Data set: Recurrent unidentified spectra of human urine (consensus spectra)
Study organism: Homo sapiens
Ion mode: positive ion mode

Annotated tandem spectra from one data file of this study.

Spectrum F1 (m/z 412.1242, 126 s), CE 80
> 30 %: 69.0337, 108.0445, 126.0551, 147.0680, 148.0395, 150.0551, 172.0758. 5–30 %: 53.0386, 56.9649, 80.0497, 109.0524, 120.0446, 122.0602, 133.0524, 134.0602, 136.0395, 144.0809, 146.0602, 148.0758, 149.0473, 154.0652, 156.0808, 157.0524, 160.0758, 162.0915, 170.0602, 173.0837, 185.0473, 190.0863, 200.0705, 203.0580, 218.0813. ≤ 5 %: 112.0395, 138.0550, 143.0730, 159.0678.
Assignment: Ion formula C18H22NO10+; adduct and structure open.
Peak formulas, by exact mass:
m/z 53.0386 C4H5+
m/z 69.0337 C4H5O+
m/z 80.0497 C5H6N+
m/z 108.0445 C6H6NO+
m/z 109.0524 C6H7NO+•
m/z 112.0395 C5H6NO2+
m/z 120.0446 C7H6NO+
m/z 122.0602 C7H8NO+
m/z 126.0551 C6H8NO2+
m/z 133.0524 C8H7NO+•
m/z 134.0602 C8H8NO+
m/z 136.0395 C7H6NO2+
m/z 138.0550 C7H8NO2+
m/z 144.0809 C10H10N+
m/z 146.0602 C9H8NO+
m/z 147.0680 C9H9NO+•
m/z 148.0395 C8H6NO2+
m/z 148.0758 C9H10NO+
m/z 149.0473 C8H7NO2+•
m/z 150.0551 C8H8NO2+
m/z 154.0652 C11H8N+
m/z 156.0808 C11H10N+
m/z 157.0524 C10H7NO+•
m/z 160.0758 C10H10NO+
m/z 162.0915 C10H12NO+
m/z 170.0602 C11H8NO+
m/z 172.0758 C11H10NO+
m/z 173.0837 C11H11NO+•
m/z 185.0473 C11H7NO2+•
m/z 190.0863 C11H12NO2+
m/z 200.0705 C12H10NO2+
m/z 218.0813 C12H12NO3+

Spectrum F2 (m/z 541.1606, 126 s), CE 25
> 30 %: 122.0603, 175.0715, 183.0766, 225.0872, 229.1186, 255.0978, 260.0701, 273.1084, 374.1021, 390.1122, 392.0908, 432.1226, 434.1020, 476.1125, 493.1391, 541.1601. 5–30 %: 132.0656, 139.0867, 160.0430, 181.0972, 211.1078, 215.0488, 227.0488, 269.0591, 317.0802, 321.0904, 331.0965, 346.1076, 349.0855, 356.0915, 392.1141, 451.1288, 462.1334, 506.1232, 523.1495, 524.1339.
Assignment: Ion C20H23F2N8O8+; neutral C20H22F2N8O8, RDBE 13; structure open.
Peak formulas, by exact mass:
m/z 122.0603 C7H8NO+
m/z 132.0656 C5H10NO3+
m/z 139.0867 C7H11N2O+
m/z 175.0715 C6H11N2O4+
m/z 181.0972 C9H13N2O2+
m/z 183.0766 C8H11N2O3+
m/z 211.1078 C10H15N2O3+
m/z 225.0872 C10H13N2O4+
m/z 229.1186 C10H17N2O4+
m/z 331.0965 C11H13F2N6O4+
m/z 346.1076 C11H14F2N7O4+
m/z 434.1020 C17H14F2N7O5+
m/z 462.1334 C19H18F2N7O5+ loss of CH5NO3
m/z 476.1125 C19H16F2N7O6+ loss of CH7NO2
m/z 493.1391 C19H19F2N8O6+ loss of CH4O2
m/z 506.1232 C20H18F2N7O7+ loss of H2O + NH3
m/z 523.1495 C20H21F2N8O7+ loss of H2O
m/z 524.1339 C20H20F2N7O8+ loss of NH3
m/z 541.1601 C20H23F2N8O8+ precursor

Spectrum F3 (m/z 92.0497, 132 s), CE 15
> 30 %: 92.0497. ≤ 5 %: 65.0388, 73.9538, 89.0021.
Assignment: Ion formula C6H6N+; adduct and structure open. Possibly formed in the source.
Peak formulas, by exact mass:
m/z 65.0388 C5H5+ loss of HCN
m/z 92.0497 C6H6N+ precursor

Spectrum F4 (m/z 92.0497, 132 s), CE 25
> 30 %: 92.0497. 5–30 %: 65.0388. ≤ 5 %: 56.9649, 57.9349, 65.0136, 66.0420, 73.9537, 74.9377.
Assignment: Ion formula C6H6N+; adduct and structure open. Possibly formed in the source.
Peak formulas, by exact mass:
m/z 65.0388 C5H5+ loss of HCN
m/z 92.0497 C6H6N+ precursor

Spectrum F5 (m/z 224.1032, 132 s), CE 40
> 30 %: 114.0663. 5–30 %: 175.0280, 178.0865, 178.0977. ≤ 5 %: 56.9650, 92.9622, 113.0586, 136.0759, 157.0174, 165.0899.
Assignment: Level 4: C10H13N3O3 | [M+H]+.
Peak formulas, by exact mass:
m/z 114.0663 C4H8N3O+
m/z 178.0977 C9H12N3O+ loss of CH2O2
